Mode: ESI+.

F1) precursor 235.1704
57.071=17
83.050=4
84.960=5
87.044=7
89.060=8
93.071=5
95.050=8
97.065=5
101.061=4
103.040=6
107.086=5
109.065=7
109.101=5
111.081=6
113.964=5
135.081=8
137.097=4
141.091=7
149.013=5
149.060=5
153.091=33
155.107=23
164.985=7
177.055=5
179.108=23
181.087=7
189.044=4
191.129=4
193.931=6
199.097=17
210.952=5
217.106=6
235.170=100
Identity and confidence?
Likely formula C15H22O2 ([M+H]+, ion C15H23O2+). Confidence 0.91. RT = 1.2 min.
Fragment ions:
57.071 C4H9+ (loss of C11H14O2)
83.050 C5H7O+ (loss of C10H16O)
87.044 C4H7O2+ (loss of C11H16)
93.071 C7H9+ (loss of C8H14O2)
95.050 C6H7O+ (loss of C9H16O)
97.065 C6H9O+ (loss of C9H14O)
101.061 C5H9O2+ (loss of C10H14)
107.086 C8H11+ (loss of C7H12O2)
109.065 C7H9O+ (loss of C8H14O)
109.101 C8H13+ (loss of C7H10O2)
111.081 C7H11O+ (loss of C8H12O)
135.081 C9H11O+ (loss of C6H12O)
137.097 C9H13O+ (loss of C6H10O)
141.091 C8H13O2+ (loss of C7H10)
149.060 C9H9O2+ (loss of C6H14)
153.091 C9H13O2+ (loss of C6H10)
155.107 C9H15O2+ (loss of C6H8)
179.108 C11H15O2+ (loss of C4H8)
235.170 precursor

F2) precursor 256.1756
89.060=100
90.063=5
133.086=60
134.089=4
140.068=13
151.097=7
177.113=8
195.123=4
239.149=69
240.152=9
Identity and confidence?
C10H22O6, seen as [M+NH4]+; assigned to pentaethylene glycol, OCCOCCOCCOCCOCCO. Class: Organooxygen compounds. Confidence 0.90. RT = 1.2 min.
Ranked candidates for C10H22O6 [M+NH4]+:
pentaethylene glycol, OCCOCCOCCOCCOCCO (90%)
none of these (10%)
Fragment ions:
89.060 C4H9O2+ (*CCOCCO)
133.086 C6H13O3+ (*CCOCCOCCO)
151.097 C6H15O4+ (*OCCOCCOCCO)
177.113 C8H17O4+ (*CCOCCOCCOCCO)
195.123 C8H19O5+ (*OCCOCCOCCOCCO)
239.149 C10H23O6+ (loss of NH3)

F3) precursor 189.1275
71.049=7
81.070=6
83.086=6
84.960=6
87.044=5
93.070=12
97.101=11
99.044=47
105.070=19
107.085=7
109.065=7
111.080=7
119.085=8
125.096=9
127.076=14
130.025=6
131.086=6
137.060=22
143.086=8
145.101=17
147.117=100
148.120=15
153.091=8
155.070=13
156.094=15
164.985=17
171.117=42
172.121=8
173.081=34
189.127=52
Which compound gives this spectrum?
The ion is C13H17O+. Confidence 0.93. RT = 1.3 min.
Fragment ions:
71.049 C4H7O+ (loss of C9H10)
81.070 C6H9+ (loss of C7H8O)
83.086 C6H11+ (loss of C7H6O)
93.070 C7H9+ (loss of C6H8O)
97.101 C7H13+ (loss of C6H4O)
105.070 C8H9+ (loss of C5H8O)
107.085 C8H11+ (loss of C5H6O)
109.065 C7H9O+ (loss of C6H8)
111.080 C7H11O+ (loss of C6H6)
119.085 C9H11+ (loss of C4H6O)
125.096 C8H13O+ (loss of C5H4)
131.086 C10H11+ (loss of C3H6O)
143.086 C11H11+ (loss of C2H6O)
145.101 C11H13+ (loss of C2H4O)
147.117 C11H15+ (loss of C2H2O)
156.094 C12H12+•
171.117 C13H15+ (loss of H2O)
189.127 precursor

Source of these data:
Sample origin: Homo sapiens
Acquired on: Q Exactive
Sample: material: feces; time: day 3; extract: ethanol-water (9:1); method: C18 reverse phase, positive ESI, Q Exactive
